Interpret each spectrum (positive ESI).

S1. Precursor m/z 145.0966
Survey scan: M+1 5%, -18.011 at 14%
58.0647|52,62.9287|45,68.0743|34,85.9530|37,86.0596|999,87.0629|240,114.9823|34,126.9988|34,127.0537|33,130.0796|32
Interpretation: Composition C6H13N2O2+; not identified further. This ion alone may not settle the call. Estimated probability 0.90. Retention time: 496 s. Collision energy 35.
Peak formulas, by exact mass: 58.0647 = C3H8N+ (loss of C3H5NO2) | 86.0596 = C4H8NO+ (loss of C2H5NO)

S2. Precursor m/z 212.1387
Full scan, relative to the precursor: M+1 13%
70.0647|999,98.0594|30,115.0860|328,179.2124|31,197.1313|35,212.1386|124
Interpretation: Likely formula C10H17N3O2 ([M+H]+, ion C10H18N3O2+). Likely class: Carboxylic acids and derivatives. Estimated probability 0.98. Retention time: 497 s. Collision energy 35.
Peak formulas, by exact mass: 70.0647 = C4H8N+ (loss of C6H10N2O2) | 115.0860 = C5H11N2O+ (loss of C5H7NO) | 212.1386 = C10H18N3O2+ (precursor)

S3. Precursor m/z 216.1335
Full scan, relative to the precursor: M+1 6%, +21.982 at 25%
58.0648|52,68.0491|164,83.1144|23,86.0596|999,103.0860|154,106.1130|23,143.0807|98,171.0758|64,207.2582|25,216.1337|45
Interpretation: Likely formula C9H17N3O3 ([M+H]+, ion C9H18N3O3+). Likely class: Carboxylic acids and derivatives. Estimated probability 0.99. Retention time: 499 s. Collision energy 35.
Structure candidates for C9H17N3O3 [M+H]+, most likely first: CCNC(=O)CNC(=O)C1CC(O)CN1, p=43% | CN(C)C(=O)CNC(=O)C1CC(O)CN1, p=36% | something else, p=21%
Peak formulas, by exact mass: 58.0648 = C3H8N+ (loss of C6H10N2O3) | 68.0491 = C4H6N+ (loss of C5H12N2O3) | 86.0596 = C4H8NO+ (loss of C5H10N2O2) | 103.0860 = C4H11N2O+ (loss of C5H7NO2) | 143.0807 = C6H11N2O2+ (loss of C3H7NO) | 171.0758 = C7H11N2O3+ (loss of C2H7N) | 216.1337 = C9H18N3O3+ (precursor)

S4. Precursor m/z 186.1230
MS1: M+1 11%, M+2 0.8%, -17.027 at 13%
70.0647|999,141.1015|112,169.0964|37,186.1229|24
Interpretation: Likely formula C8H15N3O2 ([M+H]+, ion C8H16N3O2+). Likely class: Carboxylic acids and derivatives. Estimated probability 0.99. Retention time: 500 s. Collision energy 35.
Structure candidates for C8H15N3O2 [M+H]+, most likely first: N-[(2S)-1-amino-1-oxopropan-2-yl]pyrrolidine-2-carboxamide, CC(NC(=O)C1CCCN1)C(N)=O, p=32% | something else, p=68%
Peak formulas, by exact mass: 70.0647 = C4H8N+ (loss of C4H8N2O2) | 141.1015 = C7H13N2O+ (loss of CH3NO) | 186.1229 = C8H16N3O2+ (precursor)

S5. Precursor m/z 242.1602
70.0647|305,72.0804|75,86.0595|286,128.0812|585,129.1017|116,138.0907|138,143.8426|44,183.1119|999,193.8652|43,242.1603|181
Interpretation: Likely formula C10H19N5O2 ([M+H]+, ion C10H20N5O2+). Likely class: Carboxylic acids and derivatives. Estimated probability 0.98. Retention time: 500 s. Collision energy 35.
Structure candidates for C10H19N5O2 [M+H]+, most likely first: NC(=O)C1CCCN1C(=O)CCCN=C(N)N (in silico), p=15% | NC(N)=NCCCC(=O)NC(=O)C1CCCN1 (in silico), p=4% | NC(N)=NCCCC(=O)NC1CCCNC1=O (in silico), p=3% | something else, p=78%
Peak formulas, by exact mass: 70.0647 = C4H8N+ (loss of C6H12N4O2) | 72.0804 = C4H10N+ (loss of C6H10N4O2) | 86.0595 = C4H8NO+ (loss of C6H12N4O) | 128.0812 = C5H10N3O+ (loss of C5H10N2O) | 129.1017 = C6H13N2O+ (loss of C4H7N3O) | 138.0907 = C8H12NO+ (loss of C2H8N4O) | 183.1119 = C9H15N2O2+ (loss of CH5N3) | 242.1603 = C10H20N5O2+ (precursor)

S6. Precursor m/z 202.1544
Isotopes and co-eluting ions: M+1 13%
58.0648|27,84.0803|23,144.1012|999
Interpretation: Composition C9H20N3O2+; not identified further. Estimated probability 0.97. Retention time: 503 s. Collision energy 35.
Peak formulas, by exact mass: 144.1012 = C7H14NO2+ (loss of C2H6N2)

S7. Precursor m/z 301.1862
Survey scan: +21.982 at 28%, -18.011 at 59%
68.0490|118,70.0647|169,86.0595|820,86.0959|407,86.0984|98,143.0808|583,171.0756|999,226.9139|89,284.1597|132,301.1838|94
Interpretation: Likely formula C13H24N4O4 ([M+H]+, ion C13H25N4O4+). Likely class: Carboxylic acids and derivatives. Estimated probability 0.85. Retention time: 503 s. Collision energy 35.
Peak formulas, by exact mass: 68.0490 = C4H6N+ | 70.0647 = C4H8N+ | 86.0595 = C4H8NO+ | 86.0959 = C5H12N+ | 143.0808 = C6H11N2O2+ (loss of C7H14N2O2) | 171.0756 = C7H11N2O3+ (loss of C6H14N2O) | 284.1597 = C13H22N3O4+ (loss of NH3) | 301.1838 = C13H25N4O4+ (precursor)

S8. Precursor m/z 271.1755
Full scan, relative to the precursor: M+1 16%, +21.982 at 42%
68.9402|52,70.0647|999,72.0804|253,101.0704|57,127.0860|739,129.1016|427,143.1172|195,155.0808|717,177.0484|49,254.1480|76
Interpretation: Likely formula C12H22N4O3 ([M+H]+, ion C12H23N4O3+). Estimated probability 0.88. Retention time: 506 s. Collision energy 35.
Structure candidates for C12H22N4O3 [M+H]+, most likely first: CC(C)C(NC(=O)CNC(=O)C1CCCN1)C(N)=O (in silico), p=9% | CC(C)C(NC(=O)C1CCCN1C(=O)CN)C(N)=O (in silico), p=6% | something else, p=85%
Peak formulas, by exact mass: 70.0647 = C4H8N+ | 72.0804 = C4H10N+ (loss of C8H13N3O3) | 101.0704 = C4H9N2O+ (loss of C8H14N2O2) | 127.0860 = C6H11N2O+ (loss of C6H12N2O2) | 129.1016 = C6H13N2O+ (loss of C6H10N2O2) | 143.1172 = C7H15N2O+ (loss of C5H8N2O2) | 155.0808 = C7H11N2O2+ (loss of C5H12N2O) | 254.1480 = C12H20N3O3+ (loss of NH3)

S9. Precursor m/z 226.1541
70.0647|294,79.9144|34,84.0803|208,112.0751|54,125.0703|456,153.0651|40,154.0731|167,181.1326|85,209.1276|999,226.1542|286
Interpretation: Likely formula C11H19N3O2 ([M+H]+, ion C11H20N3O2+). Likely class: Carboxylic acids and derivatives. Estimated probability 0.83. Retention time: 506 s. Collision energy 35.
Structure candidates for C11H19N3O2 [M+H]+, most likely first: NCCCCC1NC(=O)C2CCCN2C1=O, p=30% | something else, p=70%
Peak formulas, by exact mass: 70.0647 = C4H8N+ (loss of C7H12N2O2) | 84.0803 = C5H10N+ (loss of C6H10N2O2) | 112.0751 = C6H10NO+ (loss of C5H10N2O) | 125.0703 = C6H9N2O+ (loss of C5H11NO) | 153.0651 = C7H9N2O2+ (loss of C4H11N) | 154.0731 = C7H10N2O2+• | 181.1326 = C10H17N2O+ (loss of CH3NO) | 209.1276 = C11H17N2O2+ (loss of NH3) | 226.1542 = C11H20N3O2+ (precursor)

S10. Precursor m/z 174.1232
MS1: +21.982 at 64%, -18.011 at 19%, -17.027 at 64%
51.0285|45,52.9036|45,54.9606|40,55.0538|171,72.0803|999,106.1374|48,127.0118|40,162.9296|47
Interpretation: Composition C7H16N3O2+; not identified further. Likely class: Carboxylic acids and derivatives. Estimated probability 0.95. Retention time: 513 s. Collision energy 35.
Peak formulas, by exact mass: 55.0538 = C4H7+ (loss of C3H9N3O2) | 72.0803 = C4H10N+ (loss of C3H6N2O2)

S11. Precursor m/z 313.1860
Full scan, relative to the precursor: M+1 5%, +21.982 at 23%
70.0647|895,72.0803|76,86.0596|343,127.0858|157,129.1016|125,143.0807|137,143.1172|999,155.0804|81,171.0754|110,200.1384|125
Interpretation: Likely formula C14H24N4O4 ([M+H]+, ion C14H25N4O4+). Likely class: Carboxylic acids and derivatives. Estimated probability 0.99. Retention time: 517 s. Collision energy 35.
Peak formulas, by exact mass: 70.0647 = C4H8N+ | 72.0803 = C4H10N+ | 86.0596 = C4H8NO+ | 127.0858 = C6H11N2O+ (loss of C8H14N2O3) | 129.1016 = C6H13N2O+ (loss of C8H12N2O3) | 143.0807 = C6H11N2O2+ (loss of C8H14N2O2) | 143.1172 = C7H15N2O+ (loss of C7H10N2O3) | 155.0804 = C7H11N2O2+ (loss of C7H14N2O2) | 171.0754 = C7H11N2O3+ (loss of C7H14N2O) | 200.1384 = C9H18N3O2+ (loss of C5H7NO2)

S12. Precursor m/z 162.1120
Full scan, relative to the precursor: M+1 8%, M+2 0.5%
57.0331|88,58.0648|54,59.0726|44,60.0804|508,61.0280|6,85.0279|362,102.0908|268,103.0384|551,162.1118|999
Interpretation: Composition C7H16NO3+; not identified further. Likely class: Organonitrogen compounds. Estimated probability 1.00. Retention time: 518 s. Collision energy 35.
Peak formulas, by exact mass: 57.0331 = C3H5O+ (loss of C4H11NO2) | 58.0648 = C3H8N+ (loss of C4H8O3) | 60.0804 = C3H10N+ (loss of C4H6O3) | 85.0279 = C4H5O2+ (loss of C3H11NO) | 102.0908 = C5H12NO+ (loss of C2H4O2) | 103.0384 = C4H7O3+ (loss of C3H9N) | 162.1118 = C7H16NO3+ (precursor)

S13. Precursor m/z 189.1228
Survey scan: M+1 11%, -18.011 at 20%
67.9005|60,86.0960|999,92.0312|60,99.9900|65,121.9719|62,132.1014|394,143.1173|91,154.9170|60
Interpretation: Likely formula C8H16N2O3 ([M+H]+, ion C8H17N2O3+). Likely class: Carboxylic acids and derivatives. Estimated probability 0.95. Retention time: 519 s. Collision energy 35.
Structure candidates for C8H16N2O3 [M+H]+, most likely first: Gly-Ile, CCC(C)C(NC(=O)CN)C(=O)O, p=15% | Gly-Leu, CC(C)CC(NC(=O)CN)C(=O)O, p=12% | something else, p=73%
Peak formulas, by exact mass: 86.0960 = C5H12N+ (loss of C3H5NO3) | 132.1014 = C6H14NO2+ (loss of C2H3NO) | 143.1173 = C7H15N2O+ (loss of CH2O2)

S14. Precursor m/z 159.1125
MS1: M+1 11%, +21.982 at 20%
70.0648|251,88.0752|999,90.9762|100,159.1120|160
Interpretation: Likely formula C7H14N2O2 ([M+H]+, ion C7H15N2O2+). Estimated probability 0.92. Retention time: 521 s. Collision energy 35.
Peak formulas, by exact mass: 70.0648 = C4H8N+ (loss of C3H7NO2) | 88.0752 = C4H10NO+ (loss of C3H5NO) | 159.1120 = C7H15N2O2+ (precursor)

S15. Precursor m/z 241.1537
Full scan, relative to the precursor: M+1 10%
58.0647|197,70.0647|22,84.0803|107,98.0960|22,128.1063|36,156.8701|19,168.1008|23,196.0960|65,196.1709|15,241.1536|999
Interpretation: Composition C12H21N2O3+; not identified further. Likely class: Carboxylic acids and derivatives. Estimated probability 1.00. Retention time: 522 s. Collision energy 35.
Structure candidates, most likely first: N,N-dimethyl-prolyl-proline, C[N+]1(C)CCCC1C(=O)N1CCCC1C(=O)O as [M]+, p=30% | CN(C)CCC=CC(=O)N1CCCC1C(=O)O as [M+H]+ (in silico), p=3% | something else, p=67%
Peak formulas, by exact mass: 58.0647 = C3H8N+ (loss of C9H13NO3) | 70.0647 = C4H8N+ (loss of C8H13NO3) | 84.0803 = C5H10N+ (loss of C7H11NO3) | 98.0960 = C6H12N+ (loss of C6H9NO3) | 128.1063 = C7H14NO+ (loss of C5H7NO2) | 168.1008 = C9H14NO2+ (loss of C3H7NO) | 196.0960 = C10H14NO3+ (loss of C2H7N) | 241.1536 = C12H21N2O3+ (precursor)

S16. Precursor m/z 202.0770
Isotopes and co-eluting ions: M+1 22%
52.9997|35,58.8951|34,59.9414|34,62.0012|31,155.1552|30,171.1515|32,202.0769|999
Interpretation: Unknown. Retention time: 523 s. Collision energy 35.

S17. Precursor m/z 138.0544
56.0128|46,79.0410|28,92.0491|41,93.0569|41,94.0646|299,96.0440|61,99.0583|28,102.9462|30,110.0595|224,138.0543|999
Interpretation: Composition C7H8NO2+; not identified further. Likely class: Pyridines and derivatives. Estimated probability 1.00. Retention time: 526 s. Collision energy 35.
Peak formulas, by exact mass: 56.0128 = C2H2NO+ (loss of C5H6O) | 92.0491 = C6H6N+ (loss of CH2O2) | 93.0569 = C6H7N+• | 94.0646 = C6H8N+ (loss of CO2) | 96.0440 = C5H6NO+ (loss of C2H2O) | 110.0595 = C6H8NO+ (loss of CO) | 138.0543 = C7H8NO2+ (precursor)

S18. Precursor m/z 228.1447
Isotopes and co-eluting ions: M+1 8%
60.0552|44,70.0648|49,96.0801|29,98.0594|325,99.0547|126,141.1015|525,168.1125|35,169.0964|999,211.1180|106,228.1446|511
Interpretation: Likely formula C9H17N5O2 ([M+H]+, ion C9H18N5O2+). Likely class: Carboxylic acids and derivatives. Estimated probability 0.97. Retention time: 531 s. Collision energy 35.
Structure candidates for C9H17N5O2 [M+H]+, most likely first: CC1NC(=O)C(CCCNC(=N)N)NC1=O (in silico), p=15% | something else, p=85%
Peak formulas, by exact mass: 70.0648 = C4H8N+ (loss of C5H10N4O2) | 98.0594 = C5H8NO+ (loss of C4H10N4O) | 99.0547 = C4H7N2O+ (loss of C5H11N3O) | 141.1015 = C7H13N2O+ (loss of C2H5N3O) | 169.0964 = C8H13N2O2+ (loss of CH5N3) | 211.1180 = C9H15N4O2+ (loss of NH3) | 228.1446 = C9H18N5O2+ (precursor)

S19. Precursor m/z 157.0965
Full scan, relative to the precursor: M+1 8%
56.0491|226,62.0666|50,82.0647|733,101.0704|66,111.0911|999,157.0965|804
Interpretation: Composition C7H13N2O2+; not identified further. Likely class: Carboxylic acids and derivatives. May be an in-source fragment. Estimated probability 1.00. Retention time: 532 s. Collision energy 35.
Peak formulas, by exact mass: 56.0491 = C3H6N+ (loss of C4H7NO2) | 82.0647 = C5H8N+ (loss of C2H5NO2) | 101.0704 = C4H9N2O+ (loss of C3H4O) | 111.0911 = C6H11N2+ (loss of CH2O2) | 157.0965 = C7H13N2O2+ (precursor)

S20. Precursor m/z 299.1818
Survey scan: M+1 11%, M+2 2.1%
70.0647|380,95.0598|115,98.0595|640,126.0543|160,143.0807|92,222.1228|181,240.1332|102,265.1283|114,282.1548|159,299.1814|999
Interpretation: Likely formula C12H22N6O3 ([M+H]+, ion C12H23N6O3+). Likely class: Carboxylic acids and derivatives. Estimated probability 0.93. Retention time: 537 s. Collision energy 35.
Structure candidates for C12H22N6O3 [M+H]+, most likely first: NC(=O)C(CCCN=C(N)N)NC(=O)CN1CCCC1=O (in silico), p=9% | NC(=O)C(CCCN=C(N)N)NC(=O)C1CCCN1C=O (in silico), p=5% | something else, p=86%
Peak formulas, by exact mass: 70.0647 = C4H8N+ | 95.0598 = C5H7N2+ | 98.0595 = C5H8NO+ | 126.0543 = C6H8NO2+ (loss of C6H15N5O) | 143.0807 = C6H11N2O2+ (loss of C6H12N4O) | 222.1228 = C11H16N3O2+ (loss of CH7N3O) | 240.1332 = C11H18N3O3+ (loss of CH5N3) | 282.1548 = C12H20N5O3+ (loss of NH3) | 299.1814 = C12H23N6O3+ (precursor)

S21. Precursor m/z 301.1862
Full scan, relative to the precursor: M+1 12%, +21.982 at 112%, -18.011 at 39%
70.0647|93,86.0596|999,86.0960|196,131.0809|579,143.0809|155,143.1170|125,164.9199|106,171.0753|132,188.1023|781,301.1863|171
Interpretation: Likely formula C13H24N4O4 ([M+H]+, ion C13H25N4O4+). Likely class: Carboxylic acids and derivatives. Estimated probability 0.98. Retention time: 544 s. Collision energy 35.
Structure candidates for C13H24N4O4 [M+H]+, most likely first: CC(C)CC(N)C(=O)NCC(=O)N1CC(O)CC1C(N)=O (in silico), p=14% | CCC(C)C(N)C(=O)NCC(=O)N1CC(O)CC1C(N)=O (in silico), p=8% | something else, p=78%
Peak formulas, by exact mass: 70.0647 = C4H8N+ | 86.0596 = C4H8NO+ | 86.0960 = C5H12N+ | 131.0809 = C5H11N2O2+ (loss of C8H14N2O2) | 143.0809 = C6H11N2O2+ (loss of C7H14N2O2) | 143.1170 = C7H15N2O+ (loss of C6H10N2O3) | 171.0753 = C7H11N2O3+ (loss of C6H14N2O) | 188.1023 = C7H14N3O3+ (loss of C6H11NO) | 301.1863 = C13H25N4O4+ (precursor)

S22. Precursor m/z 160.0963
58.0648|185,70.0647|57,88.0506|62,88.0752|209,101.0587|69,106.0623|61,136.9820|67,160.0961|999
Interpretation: Composition C7H14NO3+; not identified further. Estimated probability 0.95. Retention time: 544 s. Collision energy 35.
Structure candidates for C7H14NO3 [M]+, most likely first: 4-hydroxy-1,1-dimethyl-3-pyrrolidin-1-iumcarboxylic acid, C[N+]1(C)CC(O)C(C(=O)O)C1, p=12% | Betonicine, C[N+]1(C)CC(O)CC1C(=O)O, p=5% | something else, p=83%
Peak formulas, by exact mass: 58.0648 = C3H8N+ (loss of C4H6O3) | 70.0647 = C4H8N+ (loss of C3H6O3) | 88.0752 = C4H10NO+ (loss of C3H4O2) | 101.0587 = C5H9O2+ (loss of C2H5NO) | 160.0961 = C7H14NO3+ (precursor)

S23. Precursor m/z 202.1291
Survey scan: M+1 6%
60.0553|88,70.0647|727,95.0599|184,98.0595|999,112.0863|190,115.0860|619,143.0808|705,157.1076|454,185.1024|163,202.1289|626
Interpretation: Likely formula C7H15N5O2 ([M+H]+, ion C7H16N5O2+). Likely class: Carboxylic acids and derivatives. Estimated probability 0.99. Retention time: 549 s. Collision energy 35.
Structure candidates for C7H15N5O2 [M+H]+, most likely first: NC(N)=NCCCC(N)C(=O)NC=O (in silico), p=8% | 5-(diaminomethylideneamino)-2-formamidopentanamide, NC(=O)C(CCCN=C(N)N)NC=O (in silico), p=7% | 2-(diaminomethylideneamino)-5-formamidopentanamide, NC(=O)C(CCCNC=O)N=C(N)N, p=3% | something else, p=82%
Peak formulas, by exact mass: 70.0647 = C4H8N+ (loss of C3H8N4O2) | 95.0599 = C5H7N2+ (loss of C2H9N3O2) | 98.0595 = C5H8NO+ (loss of C2H8N4O) | 112.0863 = C5H10N3+ (loss of C2H6N2O2) | 115.0860 = C5H11N2O+ (loss of C2H5N3O) | 143.0808 = C6H11N2O2+ (loss of CH5N3) | 157.1076 = C6H13N4O+ (loss of CH3NO) | 185.1024 = C7H13N4O2+ (loss of NH3) | 202.1289 = C7H16N5O2+ (precursor)

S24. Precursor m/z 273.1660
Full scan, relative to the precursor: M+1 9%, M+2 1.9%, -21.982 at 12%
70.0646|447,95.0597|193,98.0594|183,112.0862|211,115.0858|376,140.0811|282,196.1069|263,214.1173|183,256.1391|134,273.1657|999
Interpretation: Likely formula C10H20N6O3 ([M+H]+, ion C10H21N6O3+). Likely class: Carboxylic acids and derivatives. Estimated probability 0.99. Retention time: 549 s. Collision energy 35.
Peak formulas, by exact mass: 70.0646 = C4H8N+ | 95.0597 = C5H7N2+ (loss of C5H14N4O3) | 98.0594 = C5H8NO+ (loss of C5H13N5O2) | 112.0862 = C5H10N3+ (loss of C5H11N3O3) | 115.0858 = C5H11N2O+ (loss of C5H10N4O2) | 140.0811 = C6H10N3O+ (loss of C4H11N3O2) | 196.1069 = C9H14N3O2+ (loss of CH7N3O) | 214.1173 = C9H16N3O3+ (loss of CH5N3) | 256.1391 = C10H18N5O3+ (loss of NH3) | 273.1657 = C10H21N6O3+ (precursor)

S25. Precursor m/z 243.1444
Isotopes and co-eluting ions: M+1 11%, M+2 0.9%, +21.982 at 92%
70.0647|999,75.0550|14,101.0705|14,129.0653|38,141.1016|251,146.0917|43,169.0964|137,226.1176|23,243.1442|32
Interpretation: Composition C10H19N4O3+; not identified further. Likely class: Carboxylic acids and derivatives. Estimated probability 1.00. Retention time: 550 s. Collision energy 35.
Peak formulas, by exact mass: 70.0647 = C4H8N+ (loss of C6H11N3O3) | 141.1016 = C7H13N2O+ (loss of C3H6N2O2) | 146.0917 = C5H12N3O2+ (loss of C5H7NO) | 169.0964 = C8H13N2O2+ (loss of C2H6N2O) | 243.1442 = C10H19N4O3+ (precursor)

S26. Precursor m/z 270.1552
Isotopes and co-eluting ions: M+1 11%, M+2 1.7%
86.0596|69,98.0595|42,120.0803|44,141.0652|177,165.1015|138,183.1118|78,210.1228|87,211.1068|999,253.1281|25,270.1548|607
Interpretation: Likely formula C11H19N5O3 ([M+H]+, ion C11H20N5O3+). Likely class: Carboxylic acids and derivatives. Estimated probability 0.97. Retention time: 552 s. Collision energy 35.
Structure candidates for C11H19N5O3 [M+H]+, most likely first: N=C(N)NCCCC1NC(=O)C2CC(O)CN2C1=O (in silico), p=20% | something else, p=80%
Peak formulas, by exact mass: 86.0596 = C4H8NO+ (loss of C7H12N4O2) | 98.0595 = C5H8NO+ (loss of C6H12N4O2) | 120.0803 = C8H10N+ (loss of C3H10N4O3) | 141.0652 = C6H9N2O2+ (loss of C5H11N3O) | 165.1015 = C9H13N2O+ (loss of C2H7N3O2) | 183.1118 = C9H15N2O2+ (loss of C2H5N3O) | 210.1228 = C10H16N3O2+ (loss of CH4N2O) | 211.1068 = C10H15N2O3+ (loss of CH5N3) | 270.1548 = C11H20N5O3+ (precursor)

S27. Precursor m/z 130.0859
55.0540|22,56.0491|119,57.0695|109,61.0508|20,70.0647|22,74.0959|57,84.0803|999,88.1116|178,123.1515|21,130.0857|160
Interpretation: Likely formula C6H11NO2 ([M+H]+, ion C6H12NO2+). Likely class: Carboxylic acids and derivatives. Estimated probability 0.98. Retention time: 552 s. Collision energy 35.
Peak formulas, by exact mass: 56.0491 = C3H6N+ (loss of C3H6O2) | 57.0695 = C4H9+ (loss of C2H3NO2) | 74.0959 = C4H12N+ (loss of C2O2) | 84.0803 = C5H10N+ (loss of CH2O2) | 130.0857 = C6H12NO2+ (precursor)

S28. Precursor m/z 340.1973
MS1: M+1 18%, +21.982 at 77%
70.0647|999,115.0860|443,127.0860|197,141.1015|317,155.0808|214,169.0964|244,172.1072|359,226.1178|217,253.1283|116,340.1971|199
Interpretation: Likely formula C15H25N5O4 ([M+H]+, ion C15H26N5O4+). Likely class: Polypeptides. Estimated probability 0.99. Retention time: 558 s. Collision energy 35.
Structure candidates for C15H25N5O4 [M+H]+, most likely first: CC(NC(=O)C1CCCN1)C(=O)NCC(=O)N1CCCC1C(N)=O (in silico), p=15% | something else, p=85%
Peak formulas, by exact mass: 70.0647 = C4H8N+ | 115.0860 = C5H11N2O+ | 127.0860 = C6H11N2O+ | 141.1015 = C7H13N2O+ (loss of C8H13N3O3) | 155.0808 = C7H11N2O2+ (loss of C8H15N3O2) | 169.0964 = C8H13N2O2+ (loss of C7H13N3O2) | 172.1072 = C7H14N3O2+ (loss of C8H12N2O2) | 226.1178 = C10H16N3O3+ (loss of C5H10N2O) | 253.1283 = C11H17N4O3+ (loss of C4H9NO) | 340.1971 = C15H26N5O4+ (precursor)

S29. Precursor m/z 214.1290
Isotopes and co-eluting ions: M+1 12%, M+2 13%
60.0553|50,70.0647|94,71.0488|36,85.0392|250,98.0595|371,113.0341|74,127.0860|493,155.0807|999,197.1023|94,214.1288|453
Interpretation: Likely formula C8H15N5O2 ([M+H]+, ion C8H16N5O2+). Likely class: Carboxylic acids and derivatives. Estimated probability 1.00. Retention time: 564 s. Collision energy 35.
Structure candidates for C8H15N5O2 [M+H]+, most likely first: 2-[3-[(2S)-3,6-dioxopiperazin-2-yl]propyl]guanidine, NC(N)=NCCCC1NC(=O)CNC1=O, p=46% | something else, p=54%
Peak formulas, by exact mass: 70.0647 = C4H8N+ (loss of C4H8N4O2) | 85.0392 = C3H5N2O+ (loss of C5H11N3O) | 98.0595 = C5H8NO+ (loss of C3H8N4O) | 113.0341 = C4H5N2O2+ (loss of C4H11N3) | 127.0860 = C6H11N2O+ (loss of C2H5N3O) | 155.0807 = C7H11N2O2+ (loss of CH5N3) | 197.1023 = C8H13N4O2+ (loss of NH3) | 214.1288 = C8H16N5O2+ (precursor)

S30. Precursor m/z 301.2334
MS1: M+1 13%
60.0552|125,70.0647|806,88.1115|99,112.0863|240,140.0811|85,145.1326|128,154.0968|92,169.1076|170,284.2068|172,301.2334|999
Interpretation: Likely formula C13H28N6O2 ([M+H]+, ion C13H29N6O2+). Likely class: Carboxylic acids and derivatives. Estimated probability 0.98. Retention time: 567 s. Collision energy 35.
Structure candidates for C13H28N6O2 [M+H]+, most likely first: CC(C)CCNC(=O)CNC(=O)C(N)CCCN=C(N)N (in silico), p=9% | CCC(C)CNC(=O)CNC(=O)C(N)CCCN=C(N)N (in silico), p=8% | something else, p=83%
Peak formulas, by exact mass: 70.0647 = C4H8N+ | 88.1115 = C5H14N+ | 112.0863 = C5H10N3+ (loss of C8H19N3O2) | 140.0811 = C6H10N3O+ (loss of C7H19N3O) | 145.1326 = C7H17N2O+ (loss of C6H12N4O) | 154.0968 = C7H12N3O+ (loss of C6H17N3O) | 169.1076 = C7H13N4O+ (loss of C6H16N2O) | 284.2068 = C13H26N5O2+ (loss of NH3) | 301.2334 = C13H29N6O2+ (precursor)

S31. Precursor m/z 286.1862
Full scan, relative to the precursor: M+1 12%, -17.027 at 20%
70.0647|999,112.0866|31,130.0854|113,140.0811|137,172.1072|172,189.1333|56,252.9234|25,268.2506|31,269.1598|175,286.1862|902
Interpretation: Likely formula C12H23N5O3 ([M+H]+, ion C12H24N5O3+). Likely class: Carboxylic acids and derivatives. Estimated probability 1.00. Retention time: 567 s. Collision energy 35.
Peak formulas, by exact mass: 70.0647 = C4H8N+ | 130.0854 = C6H12NO2+ (loss of C6H12N4O) | 140.0811 = C6H10N3O+ (loss of C6H14N2O2) | 172.1072 = C7H14N3O2+ (loss of C5H10N2O) | 189.1333 = C7H17N4O2+ (loss of C5H7NO) | 269.1598 = C12H21N4O3+ (loss of NH3) | 286.1862 = C12H24N5O3+ (precursor)

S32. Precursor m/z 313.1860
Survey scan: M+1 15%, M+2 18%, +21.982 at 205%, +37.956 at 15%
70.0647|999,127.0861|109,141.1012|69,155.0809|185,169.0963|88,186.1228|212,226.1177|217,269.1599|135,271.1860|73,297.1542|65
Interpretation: Likely formula C14H24N4O4 ([M+H]+, ion C14H25N4O4+). Estimated probability 0.97. Retention time: 570 s. Collision energy 35.
Peak formulas, by exact mass: 70.0647 = C4H8N+ | 127.0861 = C6H11N2O+ (loss of C8H14N2O3) | 141.1012 = C7H13N2O+ (loss of C7H12N2O3) | 155.0809 = C7H11N2O2+ (loss of C7H14N2O2) | 169.0963 = C8H13N2O2+ (loss of C6H12N2O2) | 186.1228 = C8H16N3O2+ (loss of C6H9NO2) | 226.1177 = C10H16N3O3+ (loss of C4H9NO) | 269.1599 = C12H21N4O3+ (loss of C2H4O) | 297.1542 = C13H21N4O4+ (loss of CH4)

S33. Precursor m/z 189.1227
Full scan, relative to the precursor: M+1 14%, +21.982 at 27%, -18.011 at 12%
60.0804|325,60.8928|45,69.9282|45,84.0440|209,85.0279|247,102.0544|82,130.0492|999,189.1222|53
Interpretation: Composition C8H17N2O3+; not identified further. Estimated probability 1.00. Retention time: 573 s. Collision energy 35.
Structure candidates, most likely first: DIBOA tetrahexose, C[N+](C)(C)C(CCC(N)=O)C(=O)[O-] as [M]+, p=30% | C[N+](C)(C)CC(CC(N)=O)C(=O)O as [M]+ (in silico), p=4% | something else, p=66%
Peak formulas, by exact mass: 60.0804 = C3H10N+ (loss of C5H7NO3) | 84.0440 = C4H6NO+ (loss of C4H11NO2) | 85.0279 = C4H5O2+ (loss of C4H12N2O) | 102.0544 = C4H8NO2+ (loss of C4H9NO) | 130.0492 = C5H8NO3+ (loss of C3H9N) | 189.1222 = C8H17N2O3+ (precursor)

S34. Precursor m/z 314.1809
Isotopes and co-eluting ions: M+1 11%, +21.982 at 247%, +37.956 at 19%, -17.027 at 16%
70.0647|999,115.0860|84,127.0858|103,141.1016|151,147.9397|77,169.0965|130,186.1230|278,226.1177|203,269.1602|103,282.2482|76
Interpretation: Likely formula C13H23N5O4 ([M+H]+, ion C13H24N5O4+). Likely class: Polypeptides. Estimated probability 0.98. Retention time: 573 s. Collision energy 35.
Structure candidates for C13H23N5O4 [M+H]+, most likely first: CC(N)C(=O)NCC(=O)N1CCCC1C(=O)NC(C)C(N)=O (in silico), p=8% | CC(NC(=O)C1CCCN1C(=O)C(C)NC(=O)CN)C(N)=O (in silico), p=7% | something else, p=85%
Peak formulas, by exact mass: 70.0647 = C4H8N+ | 115.0860 = C5H11N2O+ (loss of C8H13N3O3) | 127.0858 = C6H11N2O+ (loss of C7H13N3O3) | 141.1016 = C7H13N2O+ (loss of C6H11N3O3) | 169.0965 = C8H13N2O2+ (loss of C5H11N3O2) | 186.1230 = C8H16N3O2+ (loss of C5H8N2O2) | 226.1177 = C10H16N3O3+ (loss of C3H8N2O) | 269.1602 = C12H21N4O3+ (loss of CH3NO)

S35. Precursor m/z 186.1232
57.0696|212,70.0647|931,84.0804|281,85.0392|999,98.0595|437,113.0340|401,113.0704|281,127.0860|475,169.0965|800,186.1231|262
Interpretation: Composition C8H16N3O2+; not identified further. Estimated probability 1.00. Retention time: 581 s. Collision energy 35.
Structure candidates for C8H15N3O2 [M+H]+, most likely first: NCCCCC1NC(=O)CNC1=O, p=22% | something else, p=78%
Peak formulas, by exact mass: 57.0696 = C4H9+ (loss of C4H7N3O2) | 70.0647 = C4H8N+ (loss of C4H8N2O2) | 84.0804 = C5H10N+ (loss of C3H6N2O2) | 85.0392 = C3H5N2O+ (loss of C5H11NO) | 98.0595 = C5H8NO+ (loss of C3H8N2O) | 113.0340 = C4H5N2O2+ (loss of C4H11N) | 113.0704 = C5H9N2O+ (loss of C3H7NO) | 127.0860 = C6H11N2O+ (loss of C2H5NO) | 169.0965 = C8H13N2O2+ (loss of NH3) | 186.1231 = C8H16N3O2+ (precursor)

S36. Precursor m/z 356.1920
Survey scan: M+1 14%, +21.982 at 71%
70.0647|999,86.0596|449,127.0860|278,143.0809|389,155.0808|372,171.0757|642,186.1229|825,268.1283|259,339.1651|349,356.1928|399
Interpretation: Likely formula C15H25N5O5 ([M+H]+, ion C15H26N5O5+). Likely class: Carboxylic acids and derivatives. Estimated probability 0.99. Retention time: 583 s. Collision energy 35.
Peak formulas, by exact mass: 70.0647 = C4H8N+ | 86.0596 = C4H8NO+ | 127.0860 = C6H11N2O+ | 143.0809 = C6H11N2O2+ | 155.0808 = C7H11N2O2+ | 171.0757 = C7H11N2O3+ (loss of C8H15N3O2) | 186.1229 = C8H16N3O2+ (loss of C7H10N2O3) | 268.1283 = C12H18N3O4+ (loss of C3H8N2O) | 339.1651 = C15H23N4O5+ (loss of NH3) | 356.1928 = C15H26N5O5+ (precursor)

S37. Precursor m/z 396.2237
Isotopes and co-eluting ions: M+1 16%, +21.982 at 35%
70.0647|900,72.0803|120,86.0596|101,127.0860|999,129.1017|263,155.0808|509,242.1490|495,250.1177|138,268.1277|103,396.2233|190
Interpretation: Likely formula C18H29N5O5 ([M+H]+, ion C18H30N5O5+). Likely class: Carboxylic acids and derivatives. Estimated probability 0.96. Retention time: 585 s. Collision energy 35.
Structure candidates for C18H29N5O5 [M+H]+, most likely first: NCC(=O)N1CCCC1C(=O)N1CC(O)CC1C(=O)NCC(=O)N1CCCC1 (in silico), p=15% | something else, p=85%
Peak formulas, by exact mass: 70.0647 = C4H8N+ | 72.0803 = C4H10N+ | 86.0596 = C4H8NO+ | 127.0860 = C6H11N2O+ | 129.1017 = C6H13N2O+ | 155.0808 = C7H11N2O2+ | 242.1490 = C11H20N3O3+ (loss of C7H10N2O2) | 250.1177 = C12H16N3O3+ (loss of C6H14N2O2) | 268.1277 = C12H18N3O4+ (loss of C6H12N2O) | 396.2233 = C18H30N5O5+ (precursor)

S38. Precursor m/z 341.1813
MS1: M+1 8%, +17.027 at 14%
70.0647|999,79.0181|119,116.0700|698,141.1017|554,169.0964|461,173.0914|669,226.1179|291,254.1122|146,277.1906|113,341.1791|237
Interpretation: Likely formula C15H24N4O5 ([M+H]+, ion C15H25N4O5+). Likely class: Polypeptides. Estimated probability 0.99. Retention time: 592 s. Collision energy 35.
Structure candidates for C15H24N4O5 [M+H]+, most likely first: CC(NC(=O)C1CCCN1)C(=O)NCC(=O)N1CCCC1C(=O)O (in silico), p=23% | something else, p=77%
Peak formulas, by exact mass: 70.0647 = C4H8N+ | 79.0181 = C5H3O+ | 116.0700 = C5H10NO2+ | 141.1017 = C7H13N2O+ | 169.0964 = C8H13N2O2+ (loss of C7H12N2O3) | 173.0914 = C7H13N2O3+ (loss of C8H12N2O2) | 226.1179 = C10H16N3O3+ (loss of C5H9NO2) | 254.1122 = C11H16N3O4+ (loss of C4H9NO) | 341.1791 = C15H25N4O5+ (precursor)

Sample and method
Sample origin: Homo sapiens
MS platform: Obitrap ID-X Tribrid
Time: 834 days post-mortem
Clinical group: deceased body donor
Method: HILIC, positive ESI, metabolomics
Decomposition stage: Skeletonised
Material: tibial bone
Title: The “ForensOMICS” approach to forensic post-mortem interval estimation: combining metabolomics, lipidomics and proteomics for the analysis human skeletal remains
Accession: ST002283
